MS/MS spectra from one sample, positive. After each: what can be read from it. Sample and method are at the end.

Spectrum(Spectrum="F1", SelectedIonMz=436.3037, PrecursorCharge="1+", productMz=np.array([85.0280, 93.0683, 99.0817, 119.0871, 133.1015, 135.0809, 139.0490, 144.0768, 144.1031, 161.0946, 165.1243, 177.1272, 197.0845, 255.2096, 275.1603, 275.2098, 292.1670, 304.1607, 337.1942, 354.1508, 416.2663, 436.3046]), int=np.array([17, 9, 8, 9, 12, 7, 7, 8, 17, 8, 8, 8, 7, 11, 9, 8, 7, 7, 7, 8, 7, 100]), ann=["C4H5O2+", "C7H9+", "C6H11O+", "C9H11+", "C10H13+", "C9H11O+", "", "", "C7H14NO2+", "C11H13O+", "", "C12H17O+", "", "C19H27+", "", "", "", "", "", "", "", "C25H42NO5+ precursor"])
Assignment: Lipid: CAR 18:4;O (C25H41NO5, [M+H]+). Only the carbons, unsaturation and extra oxygens of the chain are known. RT = 288 s

Spectrum(Spectrum="F2", SelectedIonMz=422.3258, PrecursorCharge="1+", productMz=np.array([83.0756, 85.0276, 95.0839, 103.0335, 109.1018, 110.0691, 115.1126, 140.0749, 144.1033, 147.1191, 171.0810, 173.1525, 173.1870, 195.1520, 231.1929, 232.2012, 233.2259, 320.2747, 361.9553, 375.2294, 390.7084, 422.3271]), int=np.array([5, 7, 8, 5, 5, 5, 9, 5, 9, 5, 5, 11, 5, 5, 5, 6, 5, 8, 5, 5, 5, 100]), ann=["", "C4H5O2+", "C7H11+", "", "C8H13+", "", "C7H15O+", "", "C7H14NO2+", "", "C12H11O+", "C10H21O2+", "", "", "C13H27O3+", "", "C17H29+", "", "", "", "", "C25H44NO4+ precursor"])
Assignment: Level 3: CAR 18:3 | C25H43NO4 | [M+H]+. The chain is known only by its carbons and double bonds. RT = 339 s

Spectrum(Spectrum="F3", SelectedIonMz=368.2783, PrecursorCharge="1+", productMz=np.array([85.0278, 86.0310, 87.0369, 91.0526, 105.0709, 111.1065, 119.0930, 123.1178, 144.1001, 147.1178, 179.0219, 183.1353, 186.1309, 189.1652, 225.1077, 300.1316, 309.2066, 321.1675, 353.2461, 366.2004, 366.2635, 368.2802]), int=np.array([10, 4, 2, 2, 2, 3, 2, 4, 4, 4, 2, 2, 2, 3, 3, 2, 4, 2, 2, 2, 2, 100]), ann=["C4H5O2+", "", "", "C7H7+", "C8H9+", "", "", "C9H15+", "C7H14NO2+", "C11H15+", "", "", "", "C14H21+", "", "", "C18H29O4+", "", "", "", "", "C21H38NO4+ precursor"])
Assignment: Lipid: CAR 14:2 (C21H37NO4, [M+H]+). Double-bond position and branching are not determined. RT = 294 s

Spectrum(Spectrum="F4", SelectedIonMz=448.3050, PrecursorCharge="1+", productMz=np.array([95.0874, 107.0847, 139.0510, 145.1013, 153.1305, 227.1793, 229.1514, 240.2294, 245.1509, 297.2250, 309.2585, 310.2603, 337.2500, 338.2576, 355.2262, 355.2620, 373.2773, 413.2782, 429.2612, 430.2946, 433.3018, 448.3058]), int=np.array([11, 11, 12, 12, 11, 13, 12, 16, 14, 14, 84, 11, 14, 19, 11, 44, 15, 11, 11, 31, 13, 100]), ann=["C7H11+", "C8H11+", "", "C11H13+", "", "C17H23+", "", "", "C16H21O2+", "", "C23H33+", "", "C24H33O+", "", "C23H31O3+", "C24H35O2+", "C24H37O3+", "", "", "C26H40NO4+", "", "C26H42NO5+ precursor"])
Assignment: The ion is C26H42NO5+. Likely class: Steroids and steroid derivatives. RT = 271 s.
Structure candidates for C26H41NO5 [M+H]+, most likely first: CC(CCC(=O)NCC(=O)O)C1CCC2C3CCC4CC(O)CCC4(C)C3CC(=O)C12C (in silico): 8%; 7-oxo-glycolithocholate, CC(CCC(=O)NCC(=O)O)C1CCC2C3C(=O)CC4CC(O)CCC4(C)C3CCC12C: 6%; not listed: 86%

Spectrum(Spectrum="F5", SelectedIonMz=316.2838, PrecursorCharge="1+", productMz=np.array([86.0606, 123.1187, 197.1881, 214.2135, 245.2267, 248.2411, 250.2511, 251.2545, 260.2390, 262.2551, 278.2474, 280.2635, 281.2669, 282.2668, 298.2733, 299.2733, 316.2836]), int=np.array([5, 6, 6, 3, 5, 4, 21, 4, 4, 5, 14, 100, 24, 5, 41, 8, 23]), ann=["C4H8NO+", "C9H15+", "C13H25O+", "", "C18H29+", "", "C17H32N+", "", "", "C18H32N+", "", "C18H34NO+", "", "", "C18H36NO2+", "", "C18H38NO3+ precursor"])
Assignment: Best ion formula, uncertain: C18H38NO3+. RT = 288 s

Spectrum(Spectrum="F6", SelectedIonMz=347.3149, PrecursorCharge="1+", productMz=np.array([89.0606, 89.0962, 90.0632, 95.0848, 97.1033, 99.1133, 107.0707, 113.1320, 127.1488, 133.0865, 139.1476, 141.1657, 151.0957, 151.1216, 152.0985, 197.2224, 254.2590, 303.2616, 327.2917, 328.3049, 330.2491, 347.3167]), int=np.array([37, 9, 7, 6, 7, 6, 9, 6, 7, 18, 7, 7, 100, 9, 10, 10, 7, 7, 8, 6, 5, 34]), ann=["", "C5H13O+", "", "C7H11+", "", "", "C4H11O3+", "C8H17+", "C9H19+", "", "C10H19+", "C10H21+", "C6H15O4+", "", "", "", "", "", "", "", "", "C20H43O4+ precursor"])
Assignment: The ion is C20H43O4+. Likely class: Organooxygen compounds. RT = 444 s

Spectrum(Spectrum="F7", SelectedIonMz=412.3410, PrecursorCharge="1+", productMz=np.array([85.0288, 205.1584, 241.1524, 267.1654, 269.2440, 271.2265, 272.0799, 297.1678, 301.2049, 303.1864, 331.2140, 353.2695, 356.2935, 367.2857, 373.1752, 385.4153, 392.8044, 393.1123, 393.1572, 394.1624, 405.6765, 412.3416]), int=np.array([14, 10, 9, 10, 28, 11, 10, 10, 9, 13, 9, 13, 9, 12, 12, 12, 15, 10, 34, 20, 11, 100]), ann=["C4H5O2+", "C14H21O+", "", "", "", "C16H31O3+", "", "", "", "", "", "C21H37O4+", "", "C22H39O4+", "", "", "", "", "", "", "", "C24H46NO4+ precursor"])
Assignment: acylcarnitine; CAR 17:1; C24H45NO4; [M+H]+. RT = 371 s

Spectrum(Spectrum="F8", SelectedIonMz=293.1510, PrecursorCharge="1+", productMz=np.array([107.0685, 108.9290, 109.0704, 143.0458, 144.0471, 160.0609, 161.0349, 161.0568, 162.0569, 175.0734, 184.0714, 210.9146, 241.0814, 263.1043, 264.1145, 265.9135, 276.9335, 277.1158, 291.1736, 293.1535]), int=np.array([15, 15, 14, 100, 12, 4, 17, 32, 17, 8, 11, 9, 11, 73, 9, 9, 12, 11, 17, 10]), ann=["", "", "", "C8H8NaO+", "", "", "", "C8H10NaO2+", "", "", "", "", "", "C16H16NaO2+", "", "", "", "", "", "C18H22NaO2+ precursor"])
Assignment: The ion is C18H22NaO2+. Another ion of the same compound would help confirm this. RT = 413 s

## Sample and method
Organism or sample type: Homo sapiens
Mass spectrometer: maXis
Sample: time: Week 5; clinical group: healthy; method: reverse phase C18, positive ESI, Maxis Impact II; material: skin swab, armpit
Title: Lululemon clothes study
MassIVE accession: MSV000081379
